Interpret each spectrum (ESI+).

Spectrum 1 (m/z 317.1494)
317.1493 76 (C17H21N2O4+ precursor) / 300.1231 7 (C17H18NO4+ loss of NH3) / 300.0868 11 / 299.1378 6 (C17H19N2O3+ loss of H2O) / 282.0760 11 / 274.0978 3 / 272.1267 9 / 272.0918 100 (C15H14NO4+ loss of C2H7N) / 271.1440 8 (C16H19N2O2+ loss of CH2O2) / 256.1115 2 / 255.1489 12 (C16H19N2O+ loss of CH2O3) / 254.1175 5 (C16H16NO2+ loss of CH5NO2) / 254.0825 2 / 242.0683 2 / 238.1223 7 (C16H16NO+ loss of CH5NO3) / 228.1384 3 / 217.0853 2 / 205.0686 4 / 204.0654 72 (C11H10NO3+) / 199.0866 8 (C12H11N2O+) / 187.0584 3 / 186.0548 64 (C11H8NO2+) / 180.1019 4 / 172.0751 3 / 162.0547 10 (C9H8NO2+) / 156.1018 27 (C8H14NO2+) / 120.0443 35 (C7H6NO+) / 102.0914 2 / 86.0963 11 (C5H12N+)
-> Ion C17H21N2O4+, likely [M+H]+ of C17H20N2O4; structure open. Confidence 0.82. Eluted at 4.2 min.

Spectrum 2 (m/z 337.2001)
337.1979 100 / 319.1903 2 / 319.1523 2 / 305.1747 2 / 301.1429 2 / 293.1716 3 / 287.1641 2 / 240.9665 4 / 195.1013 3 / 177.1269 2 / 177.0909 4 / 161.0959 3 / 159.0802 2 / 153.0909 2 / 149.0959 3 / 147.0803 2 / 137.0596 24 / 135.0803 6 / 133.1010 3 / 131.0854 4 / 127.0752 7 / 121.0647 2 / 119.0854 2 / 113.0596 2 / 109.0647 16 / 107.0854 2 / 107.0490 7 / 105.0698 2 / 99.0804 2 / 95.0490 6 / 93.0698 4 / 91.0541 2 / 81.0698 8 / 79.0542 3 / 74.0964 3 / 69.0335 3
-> Unassigned. Eluted at 4.2 min.

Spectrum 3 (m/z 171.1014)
171.1007 6 (C9H15O3+ precursor) / 154.0944 6 / 153.0908 83 (C9H13O2+ loss of H2O) / 143.0855 3 / 136.0837 7 / 135.0802 100 (C9H11O+ loss of 2 H2O) / 130.0497 3 / 129.0698 2 / 125.0960 10 (C8H13O+ loss of CH2O2) / 125.0596 5 (C7H9O2+ loss of C2H6O) / 117.0697 5 (C9H9+ loss of 3 H2O) / 112.0834 2 / 111.0803 45 (C7H11O+ loss of C2H4O2) / 111.0439 2 / 109.1011 4 / 109.0646 3 / 108.0888 3 / 107.0854 54 (C8H11+ loss of CH2O2 + H2O) / 97.1011 3 / 97.0647 3 / 95.0490 25 (C6H7O+ loss of C3H8O2) / 94.0730 3 / 93.0698 67 (C7H9+ loss of C2H6O3) / 91.0541 3 / 89.0708 11 / 83.0854 22 (C6H11+ loss of C3H4O3) / 83.0490 4 (C5H7O+ loss of C4H8O2) / 81.0698 4 / 79.0542 11 (C6H7+ loss of C3H8O3) / 72.0443 6 / 71.0491 3 / 69.0699 5 (C5H9+) / 67.0542 5 (C5H7+) / 59.0494 3 / 55.0545 5 (C4H7+) / 55.0181 4 (C3H3O+)
-> Ion formula C9H15O3+; adduct and structure open. Confidence 1.00. Eluted at 4.3 min.

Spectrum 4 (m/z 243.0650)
243.0649 100 (C14H11O4+ precursor) / 228.0412 1 / 216.0733 1 / 215.0700 20 (C13H11O3+ loss of CO) / 211.0384 1 / 201.0531 1 / 200.0466 4 (C12H8O3+•) / 199.0761 1 / 197.0594 2 (C13H9O2+ loss of CH2O2) / 188.0786 2 / 187.0752 27 (C12H11O2+ loss of C2O2) / 185.1323 1 / 185.0576 1 / 184.0517 8 (C12H8O2+•) / 183.0440 4 (C12H7O2+ loss of C2H4O2) / 182.0770 1 / 172.0516 3 / 171.0802 1 / 169.0646 2 (C12H9O+ loss of C2H2O3) / 167.0490 2 (C12H7O+ loss of C2H4O3) / 159.0802 3 (C11H11O+ loss of C3O3) / 157.0648 1 (C11H9O+ loss of C3H2O3) / 156.0568 2 / 155.0489 2 (C11H7O+ loss of C3H4O3) / 144.0567 1 / 141.0696 1 / 139.0541 1 (C11H7+) / 131.0855 1 / 129.0699 1 / 128.0618 1
-> Ion formula C14H11O4+; adduct and structure open. Confidence 1.00. Eluted at 4.2 min.

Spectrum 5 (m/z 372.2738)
372.2737 32 (C20H38NO5+ precursor) / 354.2637 5 (C20H36NO4+ loss of H2O) / 354.1550 5 / 354.0967 5 / 311.2210 8 (C18H31O4+ loss of C2H7NO) / 309.2053 6 (C18H29O4+ loss of C2H9NO) / 309.1691 11 / 293.2109 9 (C18H29O3+ loss of C2H9NO2) / 272.0915 9 / 227.0927 13 / 226.0894 10 / 202.1801 17 (C11H24NO2+) / 201.1597 6 / 200.1648 4 (C11H22NO2+) / 185.1733 6 / 184.1695 100 (C11H22NO+) / 182.1538 8 (C11H20NO+) / 171.1015 33 (C9H15O3+) / 153.0909 15 (C9H13O2+) / 147.0651 13 (C6H11O4+) / 139.1117 6 (C9H15O+) / 137.0596 11 (C8H9O2+) / 135.0803 6 (C9H11O+) / 129.0545 10 (C6H9O3+) / 126.0549 6 (C6H8NO2+) / 123.1167 15 (C9H15+) / 116.1069 53 (C6H14NO+) / 111.0440 7 (C6H7O2+) / 109.0647 5 (C7H9O+) / 101.0597 7 (C5H9O2+) / 95.0854 6 (C7H11+) / 93.0699 4 (C7H9+) / 88.0756 9 (C4H10NO+) / 81.0698 12 (C6H9+) / 67.0543 4 (C5H7+) / 62.0602 5 (C2H8NO+)
-> Ion formula probably C20H38NO5+. Confidence 0.76. Eluted at 4.2 min.

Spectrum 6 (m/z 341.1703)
341.1700 100 (C16H25N2O6+ precursor) / 323.1588 14 (C16H23N2O5+ loss of H2O) / 314.1785 7 / 313.1754 66 (C15H25N2O5+ loss of CO) / 305.1745 1 / 296.1678 5 / 295.1648 47 (C15H23N2O4+ loss of CH2O2) / 268.1734 5 / 267.1700 62 (C14H23N2O3+ loss of C2H2O3) / 249.1597 6 (C14H21N2O2+ loss of C2H4O4) / 239.1757 1 / 229.1546 1 / 221.1648 3 (C13H21N2O+) / 196.0968 3 (C10H14NO3+) / 184.1331 7 (C10H18NO2+) / 184.0973 1 / 170.1174 2 / 169.1051 2 / 168.1017 43 (C9H14NO2+) / 156.1015 2 / 137.0596 2 / 135.1168 1 / 133.1011 2 / 84.0807 13 (C5H10N+)
-> Ion formula C16H25N2O6+; adduct and structure open. Confidence 0.99. Eluted at 4.3 min.

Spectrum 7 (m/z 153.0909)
153.0908 81 (C9H13O2+ precursor) / 136.0837 7 / 136.0390 3 / 135.1156 2 / 135.0803 100 (C9H11O+ loss of H2O) / 135.0443 5 / 125.0960 8 (C8H13O+ loss of CO) / 125.0596 9 (C7H9O2+ loss of C2H4) / 121.0283 4 / 117.0697 7 (C9H9+ loss of 2 H2O) / 113.0344 5 / 112.0835 3 / 111.0803 47 (C7H11O+ loss of C2H2O) / 111.0440 8 (C6H7O2+ loss of C3H6) / 110.0600 19 / 109.0647 6 (C7H9O+ loss of C2H4O) / 108.0887 4 / 107.0854 70 (C8H11+ loss of CH2O2) / 107.0490 11 (C7H7O+ loss of C2H6O) / 97.0647 5 (C6H9O+ loss of C3H4O) / 97.0283 4 / 95.0854 3 / 95.0490 36 (C6H7O+ loss of C3H6O) / 94.0731 4 / 93.0698 84 (C7H9+ loss of C2H4O2) / 91.0541 6 (C7H7+ loss of C2H6O2) / 83.0854 19 (C6H11+ loss of C3H2O2) / 83.0490 9 (C5H7O+ loss of C4H6O) / 81.0698 5 (C6H9+ loss of C3H4O2) / 79.0542 26 (C6H7+ loss of C3H6O2) / 71.0491 5 (C4H7O+ loss of C5H6O) / 69.0699 4 / 67.0543 7 (C5H7+ loss of C4H6O2) / 59.0494 3 / 55.0545 5 (C4H7+ loss of C5H6O2) / 55.0181 8 (C3H3O+ loss of C6H10O)
-> Ion formula C9H13O2+; adduct and structure open. Confidence 1.00. Possibly an in-source product of scan 3. Eluted at 4.3 min.

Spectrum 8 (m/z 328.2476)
310.2376 18 (C18H32NO3+ loss of H2O) / 310.0705 37 / 293.2108 8 (C18H29O3+ loss of H2O + NH3) / 291.1957 12 / 282.0757 44 / 275.2003 9 (C18H27O2+ loss of 2 H2O + NH3) / 273.1848 10 / 203.0701 10 / 191.0702 10 / 172.1330 12 (C9H18NO2+) / 171.1016 22 (C9H15O3+) / 158.1538 10 (C9H20NO+) / 158.0245 9 / 154.1588 15 (C10H20N+) / 153.0908 19 (C9H13O2+) / 147.1167 8 (C11H15+) / 145.1010 8 (C11H13+) / 140.1432 100 (C9H18N+) / 137.0596 14 (C8H9O2+) / 135.1167 9 (C10H15+) / 135.0805 8 (C9H11O+) / 121.1011 14 / 119.0854 9 (C9H11+) / 111.0803 12 (C7H11O+) / 109.1011 10 (C8H13+) / 109.0647 8 (C7H9O+) / 107.0854 11 (C8H11+) / 100.1120 27 (C6H14N+) / 95.0854 21 (C7H11+) / 93.0698 14 (C7H9+) / 86.0964 9 (C5H12N+) / 83.0854 19 (C6H11+) / 81.0698 24 (C6H9+) / 71.0491 8 (C4H7O+) / 69.0699 9 (C5H9+) / 67.0543 12 (C5H7+)
-> Ion formula C18H34NO4+; adduct and structure open. Confidence 0.94. Eluted at 4.3 min.

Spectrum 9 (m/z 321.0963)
304.2267 6 / 303.0500 4 / 277.0706 4 / 261.0754 16 (C14H13O5+ loss of C2H4O2) / 244.0683 8 / 243.0649 100 (C14H11O4+ loss of C2H6O3) / 235.0964 4 / 233.0806 2 / 231.0649 10 (C13H11O4+ loss of C3H6O3) / 217.0856 6 (C13H13O3+) / 215.0700 5 (C13H11O3+) / 187.0752 4 (C12H11O2+) / 120.0807 3 / 86.0964 2
-> Ion C16H17O7+, likely [M+H]+ of C16H16O7; structure open. Confidence 0.97. Eluted at 4.2 min.

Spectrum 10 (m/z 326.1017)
309.0519 4 / 307.1898 3 / 291.0415 20 / 289.1797 6 / 284.0914 3 / 271.1690 3 / 263.0468 4 / 256.0726 4 / 247.0517 4 / 233.1654 5 / 174.0629 7 / 173.0595 100 (C11H9O2+) / 165.0909 4 / 161.0959 3 / 147.1167 4 / 145.0646 9 (C10H9O+) / 137.0959 3 / 137.0596 13 (C8H9O2+) / 133.1010 4 / 123.1167 3 / 121.1011 3 / 119.0854 4 (C9H11+) / 117.0697 7 (C9H9+) / 111.0803 4 / 109.0647 11 (C7H9O+) / 107.0855 4 / 105.0698 3 / 95.0854 9 / 95.0490 3 / 93.0698 5 (C7H9+) / 91.0541 12 (C7H7+) / 86.0963 17 / 83.0854 4 / 81.0698 14 (C6H9+) / 79.0542 3 / 67.0543 5 (C5H7+)
-> Ion formula C18H16NO5+; adduct and structure open. Confidence 1.00. Eluted at 4.3 min.

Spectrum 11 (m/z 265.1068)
265.1068 75 (C14H17O5+ precursor) / 248.0995 3 / 247.1671 2 / 247.0961 44 (C14H15O4+ loss of H2O) / 219.1012 10 (C13H15O3+ loss of CH2O2) / 219.0671 3 / 204.1097 7 / 203.1064 94 (C13H15O2+ loss of CH2O3) / 203.0697 3 / 191.1064 11 (C12H15O2+ loss of C2H2O3) / 188.0829 6 / 187.0751 4 / 177.0907 6 (C11H13O2+ loss of C3H4O3) / 175.1115 3 / 173.0959 3 / 171.0801 3 / 168.0779 2 / 163.1114 4 / 163.0389 3 / 160.0882 2 / 159.0803 8 (C11H11O+) / 143.0853 3 / 140.0422 4 / 139.0745 2 / 139.0388 100 (C7H7O3+) / 135.0439 10 (C8H7O2+) / 131.0854 5 (C10H11+) / 83.0490 24 (C5H7O+)
-> Ion formula C14H17O5+; adduct and structure open. Confidence 1.00. Eluted at 4.3 min.

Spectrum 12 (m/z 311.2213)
293.2101 37 (C18H29O3+ loss of H2O) / 275.2001 60 (C18H27O2+ loss of 2 H2O) / 257.1896 17 (C18H25O+ loss of 3 H2O) / 243.1377 19 / 239.1791 19 (C18H23+ loss of H8O4) / 165.1272 15 (C11H17O+) / 165.0909 26 (C10H13O2+) / 161.1322 24 (C12H17+) / 159.1166 17 (C12H15+) / 153.0908 12 (C9H13O2+) / 151.0751 12 (C9H11O2+) / 147.1167 31 (C11H15+) / 139.1115 11 (C9H15O+) / 137.0596 65 (C8H9O2+) / 135.1167 16 (C10H15+) / 133.1011 17 (C10H13+) / 131.0853 10 (C10H11+) / 123.1166 18 (C9H15+) / 123.0803 25 (C8H11O+) / 121.1011 29 / 119.0854 19 (C9H11+) / 109.1011 14 (C8H13+) / 109.0647 52 (C7H9O+) / 107.0854 22 (C8H11+) / 105.0698 22 (C8H9+) / 99.0803 44 (C6H11O+) / 97.0647 12 (C6H9O+) / 95.0854 41 (C7H11+) / 93.0698 24 (C7H9+) / 91.0541 12 (C7H7+) / 85.0647 16 (C5H9O+) / 83.0854 16 (C6H11+) / 81.0698 100 (C6H9+) / 79.0542 17 (C6H7+) / 69.0698 12 (C5H9+) / 67.0543 25 (C5H7+)
-> Ion formula C18H31O4+; adduct and structure open. Confidence 1.00. Eluted at 4.3 min.

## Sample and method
Organism: Alternaria
Acquired on: Q Exactive
Preparation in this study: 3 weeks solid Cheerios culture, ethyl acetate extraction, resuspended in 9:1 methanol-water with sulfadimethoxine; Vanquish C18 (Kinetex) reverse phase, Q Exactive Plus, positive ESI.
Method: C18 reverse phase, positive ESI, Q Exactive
Extract: ethyl acetate
Time: 3 weeks
Material: fungal culture extract
Data set: Chemical and Genetic Fungal Diversity
